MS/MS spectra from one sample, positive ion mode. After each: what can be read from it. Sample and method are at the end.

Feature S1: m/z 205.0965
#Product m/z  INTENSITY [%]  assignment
144.079  3.3
146.058  8.8  C9H8NO+
159.092  3.4
188.068  100.0  C11H10NO2+
189.073  10.3
205.094  23.2
Interpretation: Ion formula C11H13N2O2+; adduct and structure open. Estimated probability 1.00. Observed at 1.1 min.

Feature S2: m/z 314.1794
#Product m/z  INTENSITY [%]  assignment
89.059  5.6  C4H9O2+
103.038  10.1  C4H7O3+
131.077  3.0
133.084  8.4
134.088  3.0
147.065  4.0  C6H11O4+
175.098  6.5
177.110  11.1  C8H17O4+
191.088  4.0
195.124  3.1
235.116  4.3  C10H19O6+
251.148  11.9  C11H23O6+
283.209  3.1
297.152  100.0  C12H25O8+
298.155  21.7
299.197  3.0
314.176  9.9
Interpretation: Ion C12H28NO8+, likely [M+NH4]+ of C12H24O8; structure open. Estimated probability 0.94. Observed at 2.2 min.

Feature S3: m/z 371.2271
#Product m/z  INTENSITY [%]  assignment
89.059  16.7  C4H9O2+
90.066  1.6
91.076  1.9  C4H11O2+
117.087  1.4
133.084  44.8  C6H13O3+
134.092  4.0
169.094  1.5
175.093  3.1
177.110  19.7  C8H17O4+
177.142  2.0
178.112  4.9
198.086  1.8
208.094  1.9
221.139  8.9  C10H21O5+
229.930  1.4
244.131  1.4
246.140  1.4
263.142  3.0
266.171  1.4
283.175  10.8  C12H27O7+
315.110  1.7
326.168  2.6
327.202  14.6  C14H31O8+
328.198  2.7
369.288  1.4
369.323  1.7
371.225  100.0  C16H35O9+ precursor
Interpretation: Ion formula C16H35O9+; adduct and structure open. Class: Organooxygen compounds. Estimated probability 1.00. Observed at 2.5 min.

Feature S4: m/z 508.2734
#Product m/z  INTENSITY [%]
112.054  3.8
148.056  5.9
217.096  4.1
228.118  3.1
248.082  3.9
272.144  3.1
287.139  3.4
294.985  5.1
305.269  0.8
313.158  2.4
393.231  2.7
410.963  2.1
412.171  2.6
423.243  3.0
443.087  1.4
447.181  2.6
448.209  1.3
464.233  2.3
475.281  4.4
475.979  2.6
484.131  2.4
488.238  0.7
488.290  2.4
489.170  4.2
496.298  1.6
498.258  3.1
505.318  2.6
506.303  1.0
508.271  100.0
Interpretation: No confident match or formula. Observed at 2.6 min.

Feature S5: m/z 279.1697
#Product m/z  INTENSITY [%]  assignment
76.075  21.7  C3H10NO+
85.960  14.3
86.096  46.7  C5H12N+
103.049  13.0  C3H7N2O2+
120.080  80.4  C8H10N+
121.083  25.9
122.085  13.5
137.093  15.6  C4H13N2O3+
166.083  18.9
217.121  11.0  C14H17O2+
218.060  15.1
225.092  18.3
231.114  19.0  C13H15N2O2+
233.163  7.4  C14H21N2O+
279.168  100.0  C15H23N2O3+ precursor
Interpretation: Ion C15H23N2O3+, likely [M+H]+ of C15H22N2O3; structure open. Class: Carboxylic acids and derivatives. Estimated probability 0.92. Observed at 2.7 min.
Candidates for C15H22N2O3 [M+H]+, with the chance of each: H-Leu-Phe-OH, CC(C)CC(N)C(=O)NC(Cc1ccccc1)C(=O)O: 30% | 2-(2-aminohexanoylamino)-3-phenylpropanoic acid, CCCCC(N)C(=O)NC(Cc1ccccc1)C(=O)O: 22% | H-Ile-Phe, CCC(C)C(N)C(=O)NC(Cc1ccccc1)C(=O)O: 14% | something else: 34%

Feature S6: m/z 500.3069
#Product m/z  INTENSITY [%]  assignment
129.099  9.4
130.085  7.8  C6H12NO2+
133.081  7.5
166.057  6.8
169.096  9.5
174.112  15.0  C8H16NO3+
177.109  21.2
177.131  8.6
188.962  8.7
217.094  11.0
218.138  27.0  C10H20NO4+
221.141  11.9
228.120  14.0  C11H18NO4+
230.067  8.0  C9H12NO6+
258.129  6.2  C19H16N+
262.170  34.2
263.156  11.9
264.117  7.8
293.193  10.8  C14H29O6+
306.188  100.0  C14H28NO6+
345.149  8.0
350.220  29.0  C16H32NO7+
352.216  8.5  C19H30NO5+
394.238  17.7  C18H36NO8+
409.162  8.6
410.672  6.5
458.312  14.7
459.268  8.8
460.281  7.5
481.986  8.8
486.288  58.4  C21H44NO11+
497.246  17.7
498.228  16.0
498.270  6.6
498.317  6.8
500.300  50.6  C22H46NO11+ precursor
Interpretation: Ion formula C22H46NO11+; adduct and structure open. Another ion of the same compound would help confirm this. Estimated probability 0.92. Observed at 2.7 min.

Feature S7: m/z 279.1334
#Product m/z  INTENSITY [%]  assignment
115.087  20.0  C5H11N2O+
165.055  100.0  C9H9O3+
166.057  13.7
206.082  8.4  C11H12NO3+
222.122  20.9
223.110  17.0
246.109  10.7
275.147  3.5
Interpretation: Ion formula C14H19N2O4+; adduct and structure open. Another ion of the same compound would help confirm this. Estimated probability 0.96. Observed at 2.8 min.

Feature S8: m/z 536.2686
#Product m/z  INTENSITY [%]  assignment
89.057  22.2
90.062  11.8
133.085  36.6  C6H13O3+
149.025  10.5
166.090  6.4
177.111  59.6  C8H17O4+
193.048  100.0  C10H9O4+
194.053  11.6
213.112  9.1  C11H17O4+
221.132  14.1  C17H17+
237.075  52.5  C12H13O5+
281.101  7.7  C14H17O6+
305.163  6.4
333.060  79.5
334.063  15.9
424.992  13.8
428.139  6.3
442.970  7.0
483.053  6.3
501.226  11.5
503.311  6.7
516.337  10.2
516.824  15.1
517.998  7.0
519.239  44.9  C24H39O12+
520.239  16.0  C23H38NO12+
525.289  7.2
527.298  22.5
529.796  8.2
533.341  16.1
534.271  6.8
536.268  72.3  C24H42NO12+ precursor
Interpretation: Ion C24H42NO12+, likely [M+NH4]+ of C24H38O12; structure open. Class: Benzene and substituted derivatives. Estimated probability 0.94. Observed at 3.5 min.
Candidates for C24H38O12 [M+NH4]+, with the chance of each: O=C(OCCOCCOCCOCCO)c1ccccc1C(=O)OCCOCCOCCOCCO: 10% | O=C(OCCOCCOCCOCCO)c1ccc(C(=O)OCCOCCOCCOCCO)cc1: 5% | something else: 85%

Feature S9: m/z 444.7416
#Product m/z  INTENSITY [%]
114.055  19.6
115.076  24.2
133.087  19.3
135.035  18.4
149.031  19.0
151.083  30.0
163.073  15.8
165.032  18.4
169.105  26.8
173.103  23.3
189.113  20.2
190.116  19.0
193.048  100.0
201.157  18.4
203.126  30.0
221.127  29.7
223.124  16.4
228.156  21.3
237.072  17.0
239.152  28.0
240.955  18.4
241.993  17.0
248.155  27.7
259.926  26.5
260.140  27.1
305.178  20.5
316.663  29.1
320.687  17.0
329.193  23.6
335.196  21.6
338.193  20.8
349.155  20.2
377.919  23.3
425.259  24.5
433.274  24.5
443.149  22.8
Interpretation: Not annotated. Observed at 3.8 min.

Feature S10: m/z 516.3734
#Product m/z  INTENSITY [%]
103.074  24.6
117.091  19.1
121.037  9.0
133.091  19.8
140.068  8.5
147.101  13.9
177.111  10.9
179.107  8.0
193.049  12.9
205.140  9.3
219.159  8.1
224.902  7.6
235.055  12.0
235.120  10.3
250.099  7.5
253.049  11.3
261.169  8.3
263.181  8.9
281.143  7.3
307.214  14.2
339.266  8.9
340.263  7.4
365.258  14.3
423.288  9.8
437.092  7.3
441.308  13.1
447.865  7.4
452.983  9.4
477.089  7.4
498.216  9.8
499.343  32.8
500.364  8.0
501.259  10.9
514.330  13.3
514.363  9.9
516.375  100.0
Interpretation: Not annotated. Observed at 3.9 min.

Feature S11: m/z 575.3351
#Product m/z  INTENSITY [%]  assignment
87.055  10.6
89.062  12.2
118.096  16.1
133.084  35.9
147.098  13.5
161.131  8.4
177.107  18.0
189.048  11.4
191.126  9.1  C9H19O4+
221.124  11.5
253.126  9.1
277.179  10.5
281.106  8.4
297.205  14.2
299.093  12.8  C17H15O5+
299.166  100.0  C19H23O3+
300.163  17.9
317.173  29.0
318.178  15.7
319.166  9.9
337.118  8.8
340.181  13.2
342.188  9.1
349.086  9.1
354.153  10.2
386.266  11.1
401.219  9.3
468.107  9.5
476.179  9.3
497.110  10.1
508.328  11.6
521.955  8.8
527.311  9.4  C33H44NaO4+
536.783  9.3
572.382  9.0
575.331  21.7  C34H48NaO6+ precursor
Interpretation: Ion C34H48NaO6+, likely [2M+Na]+ of C17H24O3; structure open. Another ion of the same compound would help confirm this. Estimated probability 0.91. Observed at 4.3 min.

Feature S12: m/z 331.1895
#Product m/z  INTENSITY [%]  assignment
123.081  1.3
145.061  1.6
155.102  1.6
157.099  1.6  C12H13+
159.079  1.6
171.077  3.9
179.133  1.3
187.108  1.8
188.073  1.4
203.105  40.6  C13H15O2+
204.108  10.4
209.126  1.8
211.147  1.5
215.102  2.1
216.112  1.2
217.123  1.8  C14H17O2+
225.127  2.0  C16H17O+
227.143  6.5  C16H19O+
229.123  3.5  C15H17O2+
234.124  1.2
243.140  1.7  C16H19O2+
249.157  1.5
254.165  1.8
257.187  1.6
267.176  3.9  C19H23O+
269.188  3.4  C19H25O+
273.146  2.3  C17H21O3+
285.181  4.5
287.198  2.7  C19H27O2+
303.202  1.3
304.205  1.3
312.188  2.4
313.183  3.1
314.191  1.7
315.193  3.0
331.190  100.0  C20H27O4+ precursor
Interpretation: Ion formula C20H27O4+; adduct and structure open. Estimated probability 1.00. Observed at 4.3 min.

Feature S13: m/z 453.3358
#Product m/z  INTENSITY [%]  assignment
93.070  4.6  C7H9+
95.090  4.0
107.081  5.8
109.099  5.2  C8H13+
125.097  5.4  C8H13O+
133.082  4.4
133.099  6.0
145.100  4.0  C11H13+
159.113  7.8
173.128  5.2
175.148  8.3  C13H19+
187.149  11.2  C14H19+
188.148  7.0
189.160  9.3
191.180  9.3  C14H23+
199.149  3.8  C15H19+
201.163  26.1  C15H21+
202.166  7.4
213.164  7.4  C16H21+
215.177  13.9  C16H23+
217.189  4.1
219.175  17.6  C15H23O+
220.183  4.3
233.194  7.9
235.172  11.1  C15H23O2+
236.174  7.5
247.171  11.1  C16H23O2+
248.192  5.1
261.182  5.9  C17H25O2+
267.206  5.6
348.268  5.3
389.324  4.8  C29H41+
407.332  39.1  C29H43O+
408.333  12.3
409.339  7.7
453.334  100.0  C30H45O3+ precursor
Interpretation: Ion formula C30H45O3+; adduct and structure open. Estimated probability 0.97. Observed at 5.0 min.

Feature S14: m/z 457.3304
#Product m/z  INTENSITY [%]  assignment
133.083  9.1
153.087  7.2
155.084  7.4  C12H11+
163.144  7.6
173.132  9.7  C13H17+
177.160  17.5
187.147  67.6  C14H19+
189.160  30.3
197.134  7.7  C15H17+
201.161  18.7
203.180  8.1  C15H23+
205.158  19.8  C14H21O+
207.137  7.2  C13H19O2+
207.178  9.6
209.153  12.3  C13H21O2+
213.161  10.7  C16H21+
219.175  11.2  C15H23O+
235.169  12.1  C15H23O2+
236.172  7.5
239.192  10.5
243.129  8.6
248.166  9.1
249.162  8.2  C19H21+
263.204  8.3
319.235  11.5
327.229  11.9  C22H31O2+
357.232  8.1
383.253  7.2  C25H35O3+
393.280  7.3  C27H37O2+
393.317  41.8  C28H41O+
394.319  9.9
411.324  100.0  C28H43O2+
412.326  26.3
439.318  49.5  C29H43O3+
440.331  12.2
457.326  52.8  C29H45O4+ precursor
Interpretation: Ion formula C29H45O4+; adduct and structure open. Estimated probability 0.96. Observed at 5.5 min.

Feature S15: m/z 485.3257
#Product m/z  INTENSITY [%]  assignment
95.068  10.7
133.075  12.3
145.098  10.5
153.093  14.6
162.136  12.6
167.106  15.0  C10H15O2+
175.148  24.1  C13H19+
187.149  58.1  C14H19+
189.163  37.9  C14H21+
195.132  9.9
199.088  10.5
201.164  20.6  C15H21+
219.138  11.2  C14H19O2+
219.173  11.9  C15H23O+
233.147  10.9
235.166  24.5  C15H23O2+
247.167  20.8  C16H23O2+
254.242  10.8
255.250  12.1
279.220  14.1
303.163  10.5
393.313  65.5  C28H41O+
394.316  16.5
395.323  24.8
397.301  10.8
411.325  100.0  C28H43O2+
412.330  46.4
413.336  25.3
422.304  10.6
439.312  35.1
440.318  16.1
441.334  10.8  C29H45O3+
457.328  28.6  C29H45O4+
458.333  31.3
467.309  16.0
469.319  12.9
Interpretation: Ion formula C30H45O5+; adduct and structure open. Estimated probability 0.94. Observed at 5.5 min.

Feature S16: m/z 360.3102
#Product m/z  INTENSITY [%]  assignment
253.207  3.3
254.245  100.0  C16H32NO+
255.248  4.6
Interpretation: Ion C20H42NO4+, likely [M+H]+ of C20H41NO4; structure open. Class: Carboxylic acids and derivatives. Estimated probability 0.98. Observed at 6.1 min.
Candidates for C20H41NO4 [M+H]+, with the chance of each: CCCCCCCCCCCCN(CCOCCOCCO)C(C)=O (in silico): 14% | something else: 86%

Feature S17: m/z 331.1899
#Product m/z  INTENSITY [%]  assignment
89.075  1.4
97.992  1.4
151.095  2.8  C6H15O4+
171.010  1.5
171.075  0.7
173.061  0.9  C11H9O2+
173.097  0.9  C12H13O+
174.062  1.0
187.072  4.6
197.095  1.2  C14H13O+
203.106  14.6  C13H15O2+
204.105  2.1
205.111  1.4
211.112  1.0  C15H15O+
215.103  2.7
215.139  1.0
221.154  1.5  C14H21O2+
225.129  0.8  C16H17O+
229.122  2.5  C15H17O2+
230.125  0.9
232.149  2.1
236.080  0.8
243.133  3.9
243.169  1.6
244.141  1.7
255.134  1.8
256.133  1.1
257.193  1.3  C18H25O+
269.217  1.0
271.121  0.8
285.186  3.2  C19H25O2+
296.174  0.8
303.175  1.3
307.207  0.9
315.198  1.0
331.190  100.0  C20H27O4+ precursor
Interpretation: Ion C20H27O4+, likely [M+H]+ of C20H26O4; structure open. Class: Prenol lipids. Estimated probability 0.91. Observed at 6.1 min.
Candidates for C20H26O4 [M+H]+, with the chance of each: Carnosol, CC(C)c1cc2c(c(O)c1O)C13CCCC(C)(C)C1CC2OC3=O: 25% | CC(C)c1cc(O)c2c(c1O)C1CC3C(C)(C)CCCC23C(=O)O1: 6% | CC(C)c1cc2c(cc1O)C(=O)CC1C(C)(C(=O)O)CCCC21C: 3% | something else: 66%

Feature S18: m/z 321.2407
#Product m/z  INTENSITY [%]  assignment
89.056  6.3
95.086  6.8  C7H11+
108.093  6.0
109.098  10.4
115.075  6.5  C6H11O2+
134.103  8.8
135.114  8.9
137.132  9.4  C10H17+
147.116  8.0  C11H15+
149.137  11.2
150.138  9.0
165.119  5.7
173.131  14.3  C13H17+
175.148  17.6  C13H19+
188.148  7.1
193.120  19.4  C12H17O2+
193.161  9.9  C13H21O+
201.160  12.3
205.117  6.3
233.155  7.8  C15H21O2+
256.223  7.1
257.224  29.9  C19H29+
273.227  33.3
274.222  23.3
275.235  33.8  C19H31O+
276.240  8.8
279.848  5.7
285.221  12.8  C20H29O+
296.909  6.2
301.215  22.8
302.146  9.0
302.217  10.7
303.229  100.0  C20H31O2+
304.234  13.0
319.228  20.6
321.244  88.0  C20H33O3+ precursor
Interpretation: Ion formula C20H33O3+; adduct and structure open. Estimated probability 0.95. Observed at 6.2 min.

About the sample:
Organism or sample type: Homo sapiens
Instrument: maXis
Preparation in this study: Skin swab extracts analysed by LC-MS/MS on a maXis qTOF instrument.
Material: skin swab extract
Project: skin swabs
